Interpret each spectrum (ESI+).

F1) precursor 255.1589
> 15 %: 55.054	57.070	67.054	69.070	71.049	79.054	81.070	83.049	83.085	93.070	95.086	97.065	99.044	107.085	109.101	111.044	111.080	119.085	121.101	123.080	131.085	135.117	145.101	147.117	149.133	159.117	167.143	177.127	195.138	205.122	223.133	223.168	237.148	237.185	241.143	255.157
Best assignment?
Composition C14H23O4+; not identified further. Confidence 1.00. Retention 199 s.
Fragment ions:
- 255.157 precursor
- 241.143 C13H21O4+
- 237.148 C14H21O3+
- 223.133 C13H19O3+
- 205.122 C13H17O2+
- 195.138 C12H19O2+
- 177.127 C12H17O+
- 167.143 C11H19O+
- 159.117 C12H15+
- 149.133 C11H17+
- 147.117 C11H15+
- 145.101 C11H13+
- 135.117 C10H15+
- 131.085 C10H11+
- 123.080 C8H11O+
- 121.101 C9H13+
- 119.085 C9H11+
- 111.080 C7H11O+
- 111.044 C6H7O2+
- 109.101 C8H13+
- 107.085 C8H11+
- 99.044 C5H7O2+
- 97.065 C6H9O+
- 95.086 C7H11+
- 93.070 C7H9+
- 83.085 C6H11+
- 83.049 C5H7O+
- 81.070 C6H9+
- 79.054 C6H7+
- 71.049 C4H7O+
- 69.070 C5H9+
- 67.054 C5H7+
- 57.070 C4H9+
- 55.054 C4H7+

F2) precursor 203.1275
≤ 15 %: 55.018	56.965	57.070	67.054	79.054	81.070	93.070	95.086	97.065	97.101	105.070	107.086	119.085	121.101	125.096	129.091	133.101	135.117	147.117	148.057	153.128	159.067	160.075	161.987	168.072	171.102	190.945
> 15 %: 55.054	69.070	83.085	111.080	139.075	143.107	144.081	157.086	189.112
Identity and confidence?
C10H19O4+; most likely C10H18O4 as [M+H]+. No structure assigned. Class: Fatty Acyls. Confidence 0.94. Retention 199 s.
Fragment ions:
- 189.112 C9H17O4+
- 171.102 C9H15O3+
- 157.086 C8H13O3+
- 143.107 C8H15O2+
- 139.075 C8H11O2+
- 129.091 C7H13O2+
- 125.096 C8H13O+
- 119.085 C9H11+
- 111.080 C7H11O+
- 107.086 C8H11+
- 105.070 C8H9+
- 97.101 C7H13+
- 97.065 C6H9O+
- 95.086 C7H11+
- 93.070 C7H9+
- 83.085 C6H11+
- 81.070 C6H9+
- 79.054 C6H7+
- 69.070 C5H9+
- 67.054 C5H7+
- 57.070 C4H9+
- 55.054 C4H7+
- 55.018 C3H3O+
Structure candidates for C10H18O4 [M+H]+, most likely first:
- 18% 8-ethoxy-8-oxooctanoic acid, CCOC(=O)CCCCCCC(=O)O
- 13% Dimethyl suberate, COC(=O)CCCCCCC(=O)OC
- 9% Sebacic acid, O=C(O)CCCCCCCCC(=O)O
- 8% COC(=O)CCCCCCCC(=O)O
- 52% none of these

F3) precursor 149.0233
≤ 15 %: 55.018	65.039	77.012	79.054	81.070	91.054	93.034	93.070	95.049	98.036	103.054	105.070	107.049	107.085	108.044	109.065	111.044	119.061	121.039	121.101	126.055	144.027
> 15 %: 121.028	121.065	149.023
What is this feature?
Composition C8H5O3+; not identified further. Confidence 1.00. Retention 200 s.
Fragment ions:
- 149.023 precursor
- 121.028 C7H5O2+
- 93.034 C6H5O+
- 65.039 C5H5+

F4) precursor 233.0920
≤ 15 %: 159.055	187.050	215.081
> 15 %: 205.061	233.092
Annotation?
nalidixic acid, CCn1cc(C(=O)O)c(=O)c2ccc(C)nc21; C12H12N2O3, [M+H]+. No standard was run. Class: Diazanaphthalenes. Confidence 0.93. Retention 202 s.
Fragment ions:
- 233.092 precursor
- 215.081 C12H11N2O2+
- 205.061 C10H9N2O3+
- 187.050 C10H7N2O2+
- 159.055 C9H7N2O+
Structure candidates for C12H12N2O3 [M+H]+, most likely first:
- 93% nalidixic acid, CCn1cc(C(=O)O)c(=O)c2ccc(C)nc21
- 7% none of these

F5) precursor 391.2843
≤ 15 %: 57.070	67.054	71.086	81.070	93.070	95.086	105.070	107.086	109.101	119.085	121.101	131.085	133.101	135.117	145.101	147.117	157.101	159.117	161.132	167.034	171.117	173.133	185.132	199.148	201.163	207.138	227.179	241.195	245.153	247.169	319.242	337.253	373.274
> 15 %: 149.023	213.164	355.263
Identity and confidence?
C24H39O4+; most likely C24H38O4 as [M+H]+. No structure assigned. Class: Steroids and steroid derivatives. Confidence 0.77. Retention 203 s.
Fragment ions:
- 373.274 C24H37O3+
- 355.263 C24H35O2+
- 337.253 C24H33O+
- 319.242 C24H31+
- 245.153 C16H21O2+
- 241.195 C18H25+
- 227.179 C17H23+
- 213.164 C16H21+
- 207.138 C13H19O2+
- 199.148 C15H19+
- 185.132 C14H17+
- 171.117 C13H15+
- 167.034 C8H7O4+
- 161.132 C12H17+
- 159.117 C12H15+
- 157.101 C12H13+
- 149.023 C8H5O3+
- 147.117 C11H15+
- 145.101 C11H13+
- 135.117 C10H15+
- 133.101 C10H13+
- 131.085 C10H11+
- 121.101 C9H13+
- 119.085 C9H11+
- 109.101 C8H13+
- 107.086 C8H11+
- 105.070 C8H9+
- 95.086 C7H11+
- 93.070 C7H9+
- 81.070 C6H9+
- 71.086 C5H11+
- 57.070 C4H9+
Structure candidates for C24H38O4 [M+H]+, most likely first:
- 9% CC(CCC(=O)O)C1CCC2C3CC(=O)C4CC(O)CCC4(C)C3CCC12C
- 5% 3beta,7beta-Dihydroxychol-5-en-24-oic Acid, CC(CCC(=O)O)C1CCC2C3C(O)C=C4CC(O)CCC4(C)C3CCC12C
- 86% none of these

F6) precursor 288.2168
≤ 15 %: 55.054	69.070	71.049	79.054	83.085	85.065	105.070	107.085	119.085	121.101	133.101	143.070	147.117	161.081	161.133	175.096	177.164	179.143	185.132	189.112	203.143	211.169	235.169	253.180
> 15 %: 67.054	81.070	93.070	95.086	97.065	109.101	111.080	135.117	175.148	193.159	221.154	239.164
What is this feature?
Composition C15H30NO4+; not identified further. Confidence 1.00. Retention 203 s.
Fragment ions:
- 253.180 C15H25O3+
- 239.164 C14H23O3+
- 235.169 C15H23O2+
- 221.154 C14H21O2+
- 211.169 C13H23O2+
- 203.143 C14H19O+
- 193.159 C13H21O+
- 189.112 C9H17O4+
- 185.132 C14H17+
- 179.143 C12H19O+
- 177.164 C13H21+
- 175.148 C13H19+
- 175.096 C8H15O4+
- 161.133 C12H17+
- 161.081 C7H13O4+
- 147.117 C11H15+
- 143.070 C7H11O3+
- 135.117 C10H15+
- 133.101 C10H13+
- 121.101 C9H13+
- 119.085 C9H11+
- 111.080 C7H11O+
- 109.101 C8H13+
- 107.085 C8H11+
- 105.070 C8H9+
- 97.065 C6H9O+
- 95.086 C7H11+
- 93.070 C7H9+
- 85.065 C5H9O+
- 83.085 C6H11+
- 81.070 C6H9+
- 79.054 C6H7+
- 71.049 C4H7O+
- 69.070 C5H9+
- 67.054 C5H7+
- 55.054 C4H7+

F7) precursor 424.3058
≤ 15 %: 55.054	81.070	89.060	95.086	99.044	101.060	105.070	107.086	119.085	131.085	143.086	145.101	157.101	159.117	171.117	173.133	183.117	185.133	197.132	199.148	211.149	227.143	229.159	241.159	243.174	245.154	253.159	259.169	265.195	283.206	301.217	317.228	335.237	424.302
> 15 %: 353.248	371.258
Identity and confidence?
Composition C24H42NO5+; not identified further. Class: Steroids and steroid derivatives. Confidence 1.00. Retention 203 s.
Fragment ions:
- 424.302 precursor
- 371.258 C24H35O3+
- 353.248 C24H33O2+
- 335.237 C24H31O+
- 95.086 C7H11+

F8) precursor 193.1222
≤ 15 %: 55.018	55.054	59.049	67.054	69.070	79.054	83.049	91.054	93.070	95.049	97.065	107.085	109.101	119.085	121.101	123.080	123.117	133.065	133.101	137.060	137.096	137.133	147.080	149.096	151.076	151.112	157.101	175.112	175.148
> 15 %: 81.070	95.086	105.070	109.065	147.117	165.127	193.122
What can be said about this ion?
Composition C12H17O2+; not identified further. Confidence 1.00. Retention 206 s.
Fragment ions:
- 193.122 precursor
- 175.112 C12H15O+
- 165.127 C11H17O+
- 151.112 C10H15O+
- 147.117 C11H15+
- 137.133 C10H17+
- 133.101 C10H13+
- 123.117 C9H15+
- 123.080 C8H11O+
- 121.101 C9H13+
- 119.085 C9H11+
- 109.101 C8H13+
- 109.065 C7H9O+
- 107.085 C8H11+
- 105.070 C8H9+
- 95.086 C7H11+
- 95.049 C6H7O+
- 93.070 C7H9+
- 91.054 C7H7+
- 81.070 C6H9+
- 79.054 C6H7+
- 67.054 C5H7+
- 55.018 C3H3O+

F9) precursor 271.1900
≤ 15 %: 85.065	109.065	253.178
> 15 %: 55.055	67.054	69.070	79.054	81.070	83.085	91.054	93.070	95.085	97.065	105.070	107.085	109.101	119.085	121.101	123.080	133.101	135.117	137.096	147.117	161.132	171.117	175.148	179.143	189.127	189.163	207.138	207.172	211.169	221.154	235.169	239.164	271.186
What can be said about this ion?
C15H27O4+; most likely C15H26O4 as [M+H]+. No structure assigned. Confidence 0.91. Retention 210 s.
Fragment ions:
- 239.164 C14H23O3+
- 235.169 C15H23O2+
- 221.154 C14H21O2+
- 211.169 C13H23O2+
- 207.138 C13H19O2+
- 189.163 C14H21+
- 189.127 C13H17O+
- 179.143 C12H19O+
- 175.148 C13H19+
- 171.117 C13H15+
- 161.132 C12H17+
- 147.117 C11H15+
- 137.096 C9H13O+
- 135.117 C10H15+
- 133.101 C10H13+
- 123.080 C8H11O+
- 121.101 C9H13+
- 119.085 C9H11+
- 109.101 C8H13+
- 109.065 C7H9O+
- 107.085 C8H11+
- 105.070 C8H9+
- 97.065 C6H9O+
- 95.085 C7H11+
- 93.070 C7H9+
- 91.054 C7H7+
- 85.065 C5H9O+
- 83.085 C6H11+
- 81.070 C6H9+
- 79.054 C6H7+
- 69.070 C5H9+
- 67.054 C5H7+
- 55.055 C4H7+

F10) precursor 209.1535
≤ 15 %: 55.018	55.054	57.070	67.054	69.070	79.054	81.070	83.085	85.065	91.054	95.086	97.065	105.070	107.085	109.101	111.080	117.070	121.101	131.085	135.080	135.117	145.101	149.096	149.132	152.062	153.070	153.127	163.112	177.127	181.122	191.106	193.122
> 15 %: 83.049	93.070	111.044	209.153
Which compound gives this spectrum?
Composition C13H21O2+; not identified further. Confidence 1.00. Retention 212 s.
Fragment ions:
- 209.153 precursor
- 193.122 C12H17O2+
- 181.122 C11H17O2+
- 177.127 C12H17O+
- 163.112 C11H15O+
- 153.127 C10H17O+
- 149.132 C11H17+
- 149.096 C10H13O+
- 145.101 C11H13+
- 135.117 C10H15+
- 135.080 C9H11O+
- 131.085 C10H11+
- 121.101 C9H13+
- 111.080 C7H11O+
- 111.044 C6H7O2+
- 109.101 C8H13+
- 107.085 C8H11+
- 105.070 C8H9+
- 97.065 C6H9O+
- 95.086 C7H11+
- 93.070 C7H9+
- 91.054 C7H7+
- 85.065 C5H9O+
- 83.085 C6H11+
- 83.049 C5H7O+
- 81.070 C6H9+
- 79.054 C6H7+
- 69.070 C5H9+
- 67.054 C5H7+
- 57.070 C4H9+
- 55.054 C4H7+
- 55.018 C3H3O+

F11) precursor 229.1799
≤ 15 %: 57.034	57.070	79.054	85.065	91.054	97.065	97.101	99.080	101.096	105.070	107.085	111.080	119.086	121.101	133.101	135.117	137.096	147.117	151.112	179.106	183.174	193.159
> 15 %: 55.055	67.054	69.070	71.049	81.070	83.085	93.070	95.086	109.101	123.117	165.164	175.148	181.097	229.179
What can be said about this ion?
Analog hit: Dodecanedioic acid | O=C(O)CCCCCCCCCCC(=O)O | [M+H-H2O]+ | delta +16.0313 | +CH4. That gives C13H25O3+. The scaffold is a hypothesis. Retention 213 s.
Fragment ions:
- 229.179 precursor
- 183.174 C12H23O+
- 175.148 C13H19+
- 165.164 C12H21+
- 147.117 C11H15+
- 135.117 C10H15+
- 133.101 C10H13+
- 123.117 C9H15+
- 121.101 C9H13+
- 111.080 C7H11O+
- 109.101 C8H13+
- 107.085 C8H11+
- 105.070 C8H9+
- 101.096 C6H13O+
- 99.080 C6H11O+
- 97.101 C7H13+
- 97.065 C6H9O+
- 95.086 C7H11+
- 93.070 C7H9+
- 91.054 C7H7+
- 85.065 C5H9O+
- 83.085 C6H11+
- 81.070 C6H9+
- 79.054 C6H7+
- 71.049 C4H7O+
- 69.070 C5H9+
- 67.054 C5H7+
- 57.070 C4H9+
- 57.034 C3H5O+
- 55.055 C4H7+

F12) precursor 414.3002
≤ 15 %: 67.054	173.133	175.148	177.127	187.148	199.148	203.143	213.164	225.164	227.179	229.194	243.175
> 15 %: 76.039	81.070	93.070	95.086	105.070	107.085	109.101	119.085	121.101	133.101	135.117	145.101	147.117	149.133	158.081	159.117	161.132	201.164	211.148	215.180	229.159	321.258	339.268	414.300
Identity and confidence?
Composition C26H40NO3+; not identified further. Class: Steroids and steroid derivatives. Confidence 1.00. Retention 215 s.
Fragment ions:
- 414.300 precursor
- 339.268 C24H35O+
- 321.258 C24H33+
- 243.175 C17H23O+
- 229.194 C17H25+
- 229.159 C16H21O+
- 227.179 C17H23+
- 225.164 C17H21+
- 215.180 C16H23+
- 213.164 C16H21+
- 211.148 C16H19+
- 203.143 C14H19O+
- 201.164 C15H21+
- 199.148 C15H19+
- 187.148 C14H19+
- 177.127 C12H17O+
- 175.148 C13H19+
- 173.133 C13H17+
- 161.132 C12H17+
- 159.117 C12H15+
- 158.081 C7H12NO3+
- 149.133 C11H17+
- 147.117 C11H15+
- 145.101 C11H13+
- 135.117 C10H15+
- 133.101 C10H13+
- 121.101 C9H13+
- 119.085 C9H11+
- 109.101 C8H13+
- 107.085 C8H11+
- 105.070 C8H9+
- 95.086 C7H11+
- 93.070 C7H9+
- 81.070 C6H9+
- 76.039 C2H6NO2+
- 67.054 C5H7+

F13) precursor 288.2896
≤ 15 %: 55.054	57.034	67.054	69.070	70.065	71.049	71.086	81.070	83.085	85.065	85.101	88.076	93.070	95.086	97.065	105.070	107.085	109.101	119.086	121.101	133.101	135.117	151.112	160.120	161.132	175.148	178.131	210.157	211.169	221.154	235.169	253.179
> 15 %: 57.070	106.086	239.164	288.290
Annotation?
Composition C17H38NO2+; not identified further. Confidence 0.99. Retention 215 s.
Fragment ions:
- 288.290 precursor
- 135.117 C10H15+
- 121.101 C9H13+
- 109.101 C8H13+
- 107.085 C8H11+
- 97.065 C6H9O+
- 95.086 C7H11+
- 93.070 C7H9+
- 85.101 C6H13+
- 85.065 C5H9O+
- 83.085 C6H11+
- 81.070 C6H9+
- 71.086 C5H11+
- 71.049 C4H7O+
- 69.070 C5H9+
- 67.054 C5H7+
- 57.070 C4H9+
- 57.034 C3H5O+
- 55.054 C4H7+

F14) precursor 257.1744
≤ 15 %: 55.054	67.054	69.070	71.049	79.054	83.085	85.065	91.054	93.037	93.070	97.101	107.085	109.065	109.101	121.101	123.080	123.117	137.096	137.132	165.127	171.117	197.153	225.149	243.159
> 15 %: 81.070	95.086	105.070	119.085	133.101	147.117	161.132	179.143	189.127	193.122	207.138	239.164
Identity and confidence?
C14H25O4+; most likely C14H24O4 as [M+H]+. No structure assigned. Confidence 0.95. Retention 215 s.
Fragment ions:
- 243.159 C13H23O4+
- 239.164 C14H23O3+
- 225.149 C13H21O3+
- 207.138 C13H19O2+
- 197.153 C12H21O2+
- 193.122 C12H17O2+
- 189.127 C13H17O+
- 179.143 C12H19O+
- 171.117 C13H15+
- 165.127 C11H17O+
- 161.132 C12H17+
- 147.117 C11H15+
- 137.132 C10H17+
- 137.096 C9H13O+
- 133.101 C10H13+
- 123.117 C9H15+
- 123.080 C8H11O+
- 121.101 C9H13+
- 119.085 C9H11+
- 109.101 C8H13+
- 109.065 C7H9O+
- 107.085 C8H11+
- 105.070 C8H9+
- 97.101 C7H13+
- 95.086 C7H11+
- 93.070 C7H9+
- 91.054 C7H7+
- 85.065 C5H9O+
- 83.085 C6H11+
- 81.070 C6H9+
- 79.054 C6H7+
- 71.049 C4H7O+
- 69.070 C5H9+
- 67.054 C5H7+
- 55.054 C4H7+

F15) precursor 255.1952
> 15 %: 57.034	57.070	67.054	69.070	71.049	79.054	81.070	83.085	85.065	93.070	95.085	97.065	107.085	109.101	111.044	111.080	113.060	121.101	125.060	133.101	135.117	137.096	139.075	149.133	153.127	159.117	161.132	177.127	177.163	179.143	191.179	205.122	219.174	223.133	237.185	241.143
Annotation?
Composition C15H27O3+; not identified further. Confidence 1.00. Retention 216 s.
Fragment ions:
- 237.185 C15H25O2+
- 219.174 C15H23O+
- 191.179 C14H23+
- 179.143 C12H19O+
- 177.163 C13H21+
- 177.127 C12H17O+
- 161.132 C12H17+
- 159.117 C12H15+
- 153.127 C10H17O+
- 149.133 C11H17+
- 139.075 C8H11O2+
- 137.096 C9H13O+
- 135.117 C10H15+
- 133.101 C10H13+
- 125.060 C7H9O2+
- 121.101 C9H13+
- 113.060 C6H9O2+
- 111.080 C7H11O+
- 111.044 C6H7O2+
- 109.101 C8H13+
- 107.085 C8H11+
- 97.065 C6H9O+
- 95.085 C7H11+
- 93.070 C7H9+
- 85.065 C5H9O+
- 83.085 C6H11+
- 81.070 C6H9+
- 79.054 C6H7+
- 71.049 C4H7O+
- 69.070 C5H9+
- 67.054 C5H7+
- 57.070 C4H9+
- 57.034 C3H5O+

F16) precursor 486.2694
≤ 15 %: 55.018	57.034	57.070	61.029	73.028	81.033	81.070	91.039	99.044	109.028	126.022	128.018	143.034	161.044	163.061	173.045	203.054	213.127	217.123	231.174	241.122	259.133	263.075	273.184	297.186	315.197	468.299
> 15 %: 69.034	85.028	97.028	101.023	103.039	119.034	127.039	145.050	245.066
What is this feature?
C24H40NO9+; most likely C24H36O9 as [M+NH4]+. No structure assigned. Confidence 0.97. Retention 218 s.
Fragment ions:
- 273.184 C18H25O2+
- 259.133 C16H19O3+
- 245.066 C10H13O7+
- 203.054 C8H11O6+
- 173.045 C7H9O5+
- 163.061 C6H11O5+
- 161.044 C6H9O5+
- 145.050 C6H9O4+
- 143.034 C6H7O4+
- 127.039 C6H7O3+
- 119.034 C4H7O4+
- 109.028 C6H5O2+
- 103.039 C4H7O3+
- 101.023 C4H5O3+
- 99.044 C5H7O2+
- 97.028 C5H5O2+
- 91.039 C3H7O3+
- 85.028 C4H5O2+
- 81.033 C5H5O+
- 73.028 C3H5O2+
- 69.034 C4H5O+
- 61.029 C2H5O2+
- 57.070 C4H9+
- 55.018 C3H3O+

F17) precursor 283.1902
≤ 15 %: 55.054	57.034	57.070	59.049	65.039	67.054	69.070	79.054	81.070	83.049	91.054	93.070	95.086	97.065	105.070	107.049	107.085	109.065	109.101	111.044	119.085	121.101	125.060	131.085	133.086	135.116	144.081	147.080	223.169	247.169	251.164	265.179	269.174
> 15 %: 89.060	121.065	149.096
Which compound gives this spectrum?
C16H27O4+; most likely C16H26O4 as [M+H]+. No structure assigned. Confidence 0.95. Retention 218 s.
Fragment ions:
- 247.169 C16H23O2+
- 149.096 C10H13O+
- 121.101 C9H13+
- 121.065 C8H9O+
- 111.044 C6H7O2+
- 109.065 C7H9O+
- 107.085 C8H11+
- 107.049 C7H7O+
- 95.086 C7H11+
- 93.070 C7H9+
- 91.054 C7H7+
- 81.070 C6H9+
- 67.054 C5H7+
- 59.049 C3H7O+

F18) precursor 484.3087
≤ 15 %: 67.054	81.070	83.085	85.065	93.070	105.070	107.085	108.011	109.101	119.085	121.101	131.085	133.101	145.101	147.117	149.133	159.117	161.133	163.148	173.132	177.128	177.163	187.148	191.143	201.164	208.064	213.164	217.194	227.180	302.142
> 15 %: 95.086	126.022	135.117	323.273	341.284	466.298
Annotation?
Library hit: Taurolithocholic acid; C26H45NO5S; [M+H]+; CC(CCC(=O)NCCS(=O)(=O)O)C1CCC2C3CCC4CC(O)CCC4(C)C3CCC12C. Belongs to Lipids and lipid-like molecules > Steroids and steroid derivatives. Retention 218 s.
Fragment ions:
- 466.298 C26H44NO4S+
- 341.284 C24H37O+
- 323.273 C24H35+
- 302.142 C14H24NO4S+
- 227.180 C17H23+
- 217.194 C16H25+
- 213.164 C16H21+
- 208.064 C7H14NO4S+ (piece *C(C)CCC(=O)NCCS(=O)(=O)O)
- 201.164 C15H21+
- 191.143 C13H19O+
- 187.148 C14H19+
- 177.163 C13H21+
- 177.128 C12H17O+
- 163.148 C12H19+
- 161.133 C12H17+
- 159.117 C12H15+
- 149.133 C11H17+
- 147.117 C11H15+
- 145.101 C11H13+
- 135.117 C10H15+
- 133.101 C10H13+
- 126.022 C2H8NO3S+
- 121.101 C9H13+
- 109.101 C8H13+
- 107.085 C8H11+
- 95.086 C7H11+
- 93.070 C7H9+
- 85.065 C5H9O+
- 83.085 C6H11+
- 81.070 C6H9+
- 67.054 C5H7+

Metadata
Source given for the study: community of bacterial strains
MS platform: Q Exactive Plus
Setting: sponge inner cup
Extract: ethyl acetate
Medium: marine broth
Method: Q Exactive Plus, C18, positive mode
Material: bacterial culture ethyl acetate extract
Project: 18 Bacterial Strains Cliona Patera 03092020
Tags: bacteria, marine, cliona patera
